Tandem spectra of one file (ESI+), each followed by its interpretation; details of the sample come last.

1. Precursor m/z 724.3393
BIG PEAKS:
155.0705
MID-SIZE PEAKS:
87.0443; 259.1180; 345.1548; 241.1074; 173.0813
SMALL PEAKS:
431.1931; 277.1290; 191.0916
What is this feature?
C32H54NO17+; most likely C32H50O17 as [M+NH4]+. No structure assigned. Class: Carboxylic acids and derivatives. Observed at 9.5 min.
Structure candidates for C32H50O17 [M+NH4]+, most likely first: CC(O)CC(=O)OC(C)CC(=O)OC(C)CC(=O)OC(C)CC(=O)OC(C)CC(=O)OC(C)CC(=O)OC(C)CC(=O)OC(C)CC(=O)O (in silico) (0.24); something else (0.76)
Peaks: 87.0443: C4H7O2+; 155.0705: C8H11O3+; 173.0813: C8H13O4+; 191.0916: C8H15O5+; 241.1074: C12H17O5+; 259.1180: C12H19O6+; 277.1290: C12H21O7+; 345.1548: C16H25O8+; 431.1931: C20H31O10+

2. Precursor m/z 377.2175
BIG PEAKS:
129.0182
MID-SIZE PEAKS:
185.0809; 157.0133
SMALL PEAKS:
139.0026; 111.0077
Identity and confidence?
C18H33O8+; most likely C18H32O8 as [M+H]+. No structure assigned. Observed at 9.5 min.
Peaks: 111.0077: C5H3O3+; 129.0182: C5H5O4+; 157.0133: C6H5O5+; 185.0809: C9H13O4+

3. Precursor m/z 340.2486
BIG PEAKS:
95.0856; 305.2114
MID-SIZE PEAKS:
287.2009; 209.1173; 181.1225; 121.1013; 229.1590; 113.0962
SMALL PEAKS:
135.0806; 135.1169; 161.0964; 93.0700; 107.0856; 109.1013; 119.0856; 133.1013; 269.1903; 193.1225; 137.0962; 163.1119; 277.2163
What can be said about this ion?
Composition C19H34NO4+; not identified further. Observed at 9.5 min.
Peaks: 93.0700: C7H9+; 95.0856: C7H11+; 107.0856: C8H11+; 109.1013: C8H13+; 113.0962: C7H13O+; 119.0856: C9H11+; 121.1013: C9H13+; 133.1013: C10H13+; 135.0806: C9H11O+; 135.1169: C10H15+; 137.0962: C9H13O+; 161.0964: C11H13O+; 163.1119: C11H15O+; 181.1225: C11H17O2+; 193.1225: C12H17O2+; 209.1173: C12H17O3+; 229.1590: C16H21O+; 269.1903: C19H25O+ loss of H9NO3; 277.2163: C18H29O2+ loss of CH5NO2; 287.2009: C19H27O2+ loss of 2 H2O + NH3; 305.2114: C19H29O3+ loss of H2O + NH3

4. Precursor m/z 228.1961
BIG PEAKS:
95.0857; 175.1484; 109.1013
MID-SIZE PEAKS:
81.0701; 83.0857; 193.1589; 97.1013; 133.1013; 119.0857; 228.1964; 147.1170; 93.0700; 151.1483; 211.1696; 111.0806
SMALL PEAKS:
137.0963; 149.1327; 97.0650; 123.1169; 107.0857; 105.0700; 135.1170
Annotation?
Composition C13H26NO2+; not identified further. Class: Fatty Acyls. Observed at 9.5 min.
Peaks: 81.0701: C6H9+; 83.0857: C6H11+; 93.0700: C7H9+; 95.0857: C7H11+; 97.0650: C6H9O+; 97.1013: C7H13+; 105.0700: C8H9+; 107.0857: C8H11+; 109.1013: C8H13+; 111.0806: C7H11O+; 119.0857: C9H11+; 123.1169: C9H15+; 133.1013: C10H13+ loss of C3H13NO2; 135.1170: C10H15+ loss of C3H11NO2; 147.1170: C11H15+ loss of C2H11NO2; 149.1327: C11H17+ loss of C2H9NO2; 151.1483: C11H19+ loss of C2H7NO2; 175.1484: C13H19+ loss of 2 H2O + NH3; 193.1589: C13H21O+ loss of H2O + NH3; 211.1696: C13H23O2+ loss of NH3; 228.1964: C13H26NO2+ precursor

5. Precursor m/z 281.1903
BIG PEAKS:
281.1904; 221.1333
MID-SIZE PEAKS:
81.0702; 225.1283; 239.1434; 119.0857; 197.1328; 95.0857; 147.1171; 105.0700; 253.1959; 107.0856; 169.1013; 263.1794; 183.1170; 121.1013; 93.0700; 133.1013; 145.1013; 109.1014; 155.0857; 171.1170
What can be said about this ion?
Composition C20H25O+; not identified further. Observed at 9.5 min.
Peaks: 81.0702: C6H9+; 93.0700: C7H9+; 95.0857: C7H11+; 105.0700: C8H9+; 107.0856: C8H11+; 109.1014: C8H13+; 119.0857: C9H11+; 121.1013: C9H13+; 133.1013: C10H13+; 145.1013: C11H13+; 147.1171: C11H15+; 155.0857: C12H11+; 169.1013: C13H13+; 171.1170: C13H15+; 183.1170: C14H15+ loss of C6H10O; 197.1328: C15H17+ loss of C5H8O; 221.1333: C17H17+ loss of C3H8O; 225.1283: C16H17O+ loss of C4H8; 239.1434: C17H19O+ loss of C3H6; 253.1959: C19H25+ loss of CO; 263.1794: C20H23+ loss of H2O; 281.1904: C20H25O+ precursor

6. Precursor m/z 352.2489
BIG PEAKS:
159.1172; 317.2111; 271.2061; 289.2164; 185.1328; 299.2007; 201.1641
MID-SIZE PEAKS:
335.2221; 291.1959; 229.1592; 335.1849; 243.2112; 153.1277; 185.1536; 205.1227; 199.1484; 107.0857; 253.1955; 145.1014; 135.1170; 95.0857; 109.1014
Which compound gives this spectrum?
C20H34NO4+; most likely C20H30O4 as [M+NH4]+. No structure assigned. Observed at 9.5 min.
Peaks: 95.0857: C7H11+; 107.0857: C8H11+; 109.1014: C8H13+; 135.1170: C10H15+; 145.1014: C11H13+; 153.1277: C10H17O+; 159.1172: C12H15+; 185.1328: C14H17+; 185.1536: C11H21O2+; 201.1641: C15H21+; 205.1227: C13H17O2+; 243.2112: C18H27+; 253.1955: C19H25+ loss of CH9NO4; 271.2061: C19H27O+ loss of CH7NO3; 289.2164: C19H29O2+ loss of CH5NO2; 291.1959: C18H27O3+ loss of C2H7NO; 299.2007: C20H27O2+ loss of 2 H2O + NH3; 317.2111: C20H29O3+ loss of H2O + NH3; 335.2221: C20H31O4+ loss of NH3

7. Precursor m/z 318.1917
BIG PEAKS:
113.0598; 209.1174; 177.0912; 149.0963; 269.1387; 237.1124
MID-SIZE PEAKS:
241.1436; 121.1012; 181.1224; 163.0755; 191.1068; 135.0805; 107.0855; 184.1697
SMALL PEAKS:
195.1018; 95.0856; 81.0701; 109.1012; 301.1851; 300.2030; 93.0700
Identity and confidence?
C15H28NO6+; most likely C15H24O6 as [M+NH4]+. No structure assigned. Observed at 9.6 min.
Peaks: 81.0701: C6H9+; 93.0700: C7H9+; 95.0856: C7H11+; 107.0855: C8H11+; 109.1012: C8H13+; 113.0598: C6H9O2+; 121.1012: C9H13+; 135.0805: C9H11O+; 149.0963: C10H13O+; 163.0755: C10H11O2+; 181.1224: C11H17O2+; 184.1697: C11H22NO+; 191.1068: C12H15O2+; 209.1174: C12H17O3+; 237.1124: C13H17O4+ loss of C2H11NO2; 241.1436: C13H21O4+ loss of C2H7NO2; 269.1387: C14H21O5+ loss of CH7NO

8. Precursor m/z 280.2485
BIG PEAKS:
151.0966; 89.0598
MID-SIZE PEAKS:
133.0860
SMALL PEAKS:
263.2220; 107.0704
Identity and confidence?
C14H34NO4+; most likely C14H30O4 as [M+NH4]+. No structure assigned. Observed at 9.6 min.
Structure candidates for C14H30O4 [M+NH4]+, most likely first: 2-[2-(2-octoxyethoxy)ethoxy]ethanol, CCCCCCCCOCCOCCOCCO (0.43); something else (0.57)
Peaks: 107.0704: C4H11O3+; 151.0966: C6H15O4+; 263.2220: C14H31O4+ loss of NH3

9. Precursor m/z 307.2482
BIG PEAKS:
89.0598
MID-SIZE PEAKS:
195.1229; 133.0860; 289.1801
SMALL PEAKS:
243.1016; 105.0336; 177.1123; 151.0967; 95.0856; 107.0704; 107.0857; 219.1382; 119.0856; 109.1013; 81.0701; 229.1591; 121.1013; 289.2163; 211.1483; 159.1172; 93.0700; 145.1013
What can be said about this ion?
C16H35O5+; most likely C16H34O5 as [M+H]+. No structure assigned. Observed at 9.6 min.
Structure candidates for C16H34O5 [M+H]+, most likely first: CCCCCCCCOCCOCCOCCOCCO (0.28); something else (0.72)
Peaks: 81.0701: C6H9+; 89.0598: C4H9O2+; 93.0700: C7H9+; 95.0856: C7H11+; 107.0704: C4H11O3+; 107.0857: C8H11+; 109.1013: C8H13+; 119.0856: C9H11+; 121.1013: C9H13+; 133.0860: C6H13O3+; 145.1013: C11H13+; 151.0967: C6H15O4+; 159.1172: C12H15+; 177.1123: C8H17O4+; 195.1229: C8H19O5+

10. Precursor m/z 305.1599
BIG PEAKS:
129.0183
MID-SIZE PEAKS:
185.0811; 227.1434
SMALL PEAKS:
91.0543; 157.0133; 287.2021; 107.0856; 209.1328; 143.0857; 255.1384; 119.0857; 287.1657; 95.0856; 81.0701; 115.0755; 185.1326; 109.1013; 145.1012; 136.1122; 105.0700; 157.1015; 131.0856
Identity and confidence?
C14H25O7+; most likely C14H24O7 as [M+H]+. No structure assigned. Class: Carboxylic acids and derivatives. Observed at 9.7 min.
Peaks: 81.0701: C6H9+; 91.0543: C7H7+; 95.0856: C7H11+; 105.0700: C8H9+; 107.0856: C8H11+; 109.1013: C8H13+; 115.0755: C6H11O2+; 119.0857: C9H11+; 129.0183: C5H5O4+; 131.0856: C10H11+; 143.0857: C11H11+; 145.1012: C11H13+; 157.0133: C6H5O5+; 157.1015: C12H13+; 185.0811: C9H13O4+

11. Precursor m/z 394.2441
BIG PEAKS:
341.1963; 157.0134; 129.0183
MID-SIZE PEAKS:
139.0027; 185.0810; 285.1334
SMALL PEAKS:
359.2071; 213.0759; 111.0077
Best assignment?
C18H36NO8+; most likely C18H32O8 as [M+NH4]+. No structure assigned. Observed at 9.7 min.
Peaks: 111.0077: C5H3O3+; 129.0183: C5H5O4+; 157.0134: C6H5O5+; 185.0810: C9H13O4+; 213.0759: C10H13O5+; 341.1963: C18H29O6+ loss of 2 H2O + NH3; 359.2071: C18H31O7+ loss of H2O + NH3

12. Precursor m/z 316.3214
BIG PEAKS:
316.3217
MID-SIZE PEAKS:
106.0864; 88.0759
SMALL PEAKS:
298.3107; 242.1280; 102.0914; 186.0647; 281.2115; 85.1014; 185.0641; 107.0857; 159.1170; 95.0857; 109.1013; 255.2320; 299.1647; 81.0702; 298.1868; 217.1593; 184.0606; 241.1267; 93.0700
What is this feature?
Composition C19H42NO2+; not identified further. Observed at 9.7 min.
Peaks: 81.0702: C6H9+; 85.1014: C6H13+; 93.0700: C7H9+; 95.0857: C7H11+; 107.0857: C8H11+; 109.1013: C8H13+; 298.3107: C19H40NO+ loss of H2O; 316.3217: C19H42NO2+ precursor

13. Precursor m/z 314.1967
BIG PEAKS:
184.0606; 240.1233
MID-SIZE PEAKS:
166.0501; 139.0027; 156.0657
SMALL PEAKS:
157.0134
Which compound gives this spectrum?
Composition C16H28NO5+; not identified further. Observed at 9.7 min.
Peaks: 156.0657: C7H10NO3+; 157.0134: C6H5O5+; 166.0501: C8H8NO3+; 184.0606: C8H10NO4+; 240.1233: C12H18NO4+ loss of C4H10O

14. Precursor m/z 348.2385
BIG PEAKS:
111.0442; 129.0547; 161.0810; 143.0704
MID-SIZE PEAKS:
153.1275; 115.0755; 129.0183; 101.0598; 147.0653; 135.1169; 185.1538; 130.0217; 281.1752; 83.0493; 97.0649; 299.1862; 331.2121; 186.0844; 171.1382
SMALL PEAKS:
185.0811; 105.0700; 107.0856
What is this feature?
C17H34NO6+; most likely C17H30O6 as [M+NH4]+. No structure assigned. Class: Fatty Acyls. Observed at 9.8 min.
Peaks: 83.0493: C5H7O+; 97.0649: C6H9O+; 101.0598: C5H9O2+; 105.0700: C8H9+; 107.0856: C8H11+; 111.0442: C6H7O2+; 115.0755: C6H11O2+; 129.0183: C5H5O4+; 129.0547: C6H9O3+; 135.1169: C10H15+; 143.0704: C7H11O3+; 147.0653: C6H11O4+; 153.1275: C10H17O+; 161.0810: C7H13O4+; 171.1382: C10H19O2+; 185.0811: C9H13O4+; 185.1538: C11H21O2+; 281.1752: C16H25O4+ loss of CH9NO2; 299.1862: C16H27O5+ loss of CH7NO; 331.2121: C17H31O6+ loss of NH3

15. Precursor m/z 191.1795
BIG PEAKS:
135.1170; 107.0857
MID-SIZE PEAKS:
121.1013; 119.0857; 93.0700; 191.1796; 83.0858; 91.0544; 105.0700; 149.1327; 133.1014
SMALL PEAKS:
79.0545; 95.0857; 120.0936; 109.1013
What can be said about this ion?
Composition C14H23+; not identified further. Observed at 9.8 min.
Peaks: 79.0545: C6H7+; 83.0858: C6H11+; 91.0544: C7H7+; 93.0700: C7H9+ loss of C7H14; 95.0857: C7H11+ loss of C7H12; 105.0700: C8H9+ loss of C6H14; 107.0857: C8H11+ loss of C6H12; 109.1013: C8H13+ loss of C6H10; 119.0857: C9H11+ loss of C5H12; 121.1013: C9H13+ loss of C5H10; 133.1014: C10H13+ loss of C4H10; 135.1170: C10H15+ loss of C4H8; 149.1327: C11H17+ loss of C3H6; 191.1796: C14H23+ precursor

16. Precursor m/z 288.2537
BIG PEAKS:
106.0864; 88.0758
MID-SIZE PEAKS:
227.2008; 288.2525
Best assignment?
[M+H]+ of C16H33NO3: Lauryl diethanolamide, CCCCCCCCCCCC(=O)N(CCO)CCO, or an isomer much like it. Observed at 9.8 min.
Structure candidates for C16H33NO3 [M+H]+, most likely first: Lauryl diethanolamide, CCCCCCCCCCCC(=O)N(CCO)CCO (0.10); something else (0.90)
Peaks: 88.0758: C4H10NO+; 106.0864: C4H12NO2+; 227.2008: C14H27O2+ loss of C2H7NO; 288.2525: C16H34NO3+ precursor

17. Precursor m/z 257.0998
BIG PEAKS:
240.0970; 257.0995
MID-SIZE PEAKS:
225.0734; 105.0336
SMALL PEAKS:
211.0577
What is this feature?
C16H17OS+; most likely C16H16OS as [M+H]+. No structure assigned. Observed at 9.8 min.
Structure candidates for C16H16OS [M+H]+, most likely first: 3-ethyl-8-methyl-6H-benzo[c]thiochromene 5-oxide, CCc1ccc2c(c1)S(=O)Cc1cc(C)ccc1-2 (0.04); 2,9,9-trimethylthioxanthene 10-oxide, Cc1ccc2c(c1)C(C)(C)c1ccccc1S2=O (0.03); CCc1ccc2c(c1)S(=O)c1cc(CC)ccc1-2 (in silico) (0.03); something else (0.90)
Peaks: 105.0336: C7H5O+; 211.0577: C14H11S+ loss of C2H6O; 225.0734: C15H13S+ loss of CH4O; 240.0970: C16H16S+•; 257.0995: C16H17OS+ precursor

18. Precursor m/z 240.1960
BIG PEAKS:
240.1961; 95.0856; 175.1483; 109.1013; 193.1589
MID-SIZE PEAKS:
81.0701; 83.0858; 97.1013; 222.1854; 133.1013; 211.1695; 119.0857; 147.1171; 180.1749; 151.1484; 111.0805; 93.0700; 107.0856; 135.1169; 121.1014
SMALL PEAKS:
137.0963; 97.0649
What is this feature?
Composition C14H26NO2+; not identified further. Observed at 9.9 min.
Peaks: 81.0701: C6H9+; 83.0858: C6H11+; 93.0700: C7H9+; 95.0856: C7H11+; 97.0649: C6H9O+; 97.1013: C7H13+; 107.0856: C8H11+; 109.1013: C8H13+; 111.0805: C7H11O+; 119.0857: C9H11+; 121.1014: C9H13+; 135.1169: C10H15+; 137.0963: C9H13O+; 147.1171: C11H15+ loss of C3H11NO2; 151.1484: C11H19+ loss of C3H7NO2; 175.1483: C13H19+ loss of CH7NO2; 180.1749: C12H22N+ loss of C2H4O2; 193.1589: C13H21O+ loss of CH5NO; 211.1695: C13H23O2+ loss of CH3N; 222.1854: C14H24NO+ loss of H2O; 240.1961: C14H26NO2+ precursor

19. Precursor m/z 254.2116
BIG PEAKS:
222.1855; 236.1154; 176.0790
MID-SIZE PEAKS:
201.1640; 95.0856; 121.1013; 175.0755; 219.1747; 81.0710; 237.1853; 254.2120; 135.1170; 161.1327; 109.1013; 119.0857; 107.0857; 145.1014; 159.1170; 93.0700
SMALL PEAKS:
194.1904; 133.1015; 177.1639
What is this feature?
Composition C15H28NO2+; not identified further. Observed at 9.9 min.
Peaks: 93.0700: C7H9+; 95.0856: C7H11+; 107.0857: C8H11+; 109.1013: C8H13+; 119.0857: C9H11+; 121.1013: C9H13+; 133.1015: C10H13+; 135.1170: C10H15+; 159.1170: C12H15+ loss of C3H13NO2; 161.1327: C12H17+ loss of C3H11NO2; 177.1639: C13H21+ loss of C2H7NO2; 194.1904: C13H24N+ loss of C2H4O2; 201.1640: C15H21+ loss of 2 H2O + NH3; 219.1747: C15H23O+ loss of H2O + NH3; 222.1855: C14H24NO+ loss of CH4O; 237.1853: C15H25O2+ loss of NH3; 254.2120: C15H28NO2+ precursor

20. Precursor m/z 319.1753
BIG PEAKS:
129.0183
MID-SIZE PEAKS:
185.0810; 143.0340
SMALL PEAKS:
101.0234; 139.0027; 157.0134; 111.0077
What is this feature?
C15H27O7+; most likely C15H26O7 as [M+H]+. No structure assigned. Class: Carboxylic acids and derivatives. Observed at 9.9 min.
Structure candidates for C15H26O7 [M+H]+, most likely first: CCCCOC(=O)CC(O)(CC(=O)OCCCC)C(=O)OC (in silico) (0.12); CCCCOC(=O)CC(O)(CC(=O)OC)C(=O)OCCCC (in silico) (0.07); CCCCOC(CC(=O)OC)(CC(=O)OCCC)C(=O)OC (0.03); something else (0.78)
Peaks: 101.0234: C4H5O3+; 111.0077: C5H3O3+; 129.0183: C5H5O4+; 143.0340: C6H7O4+; 157.0134: C6H5O5+; 185.0810: C9H13O4+

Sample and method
Source given for the study: environmental samples
MS platform: Q Exactive
Study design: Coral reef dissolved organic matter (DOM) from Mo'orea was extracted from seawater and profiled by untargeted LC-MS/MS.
Material: seawater DOM (PPL extract)
Setting: coral reef, Mo'orea
Method: Q Exactive LC-MS/MS, PPL extract
Title: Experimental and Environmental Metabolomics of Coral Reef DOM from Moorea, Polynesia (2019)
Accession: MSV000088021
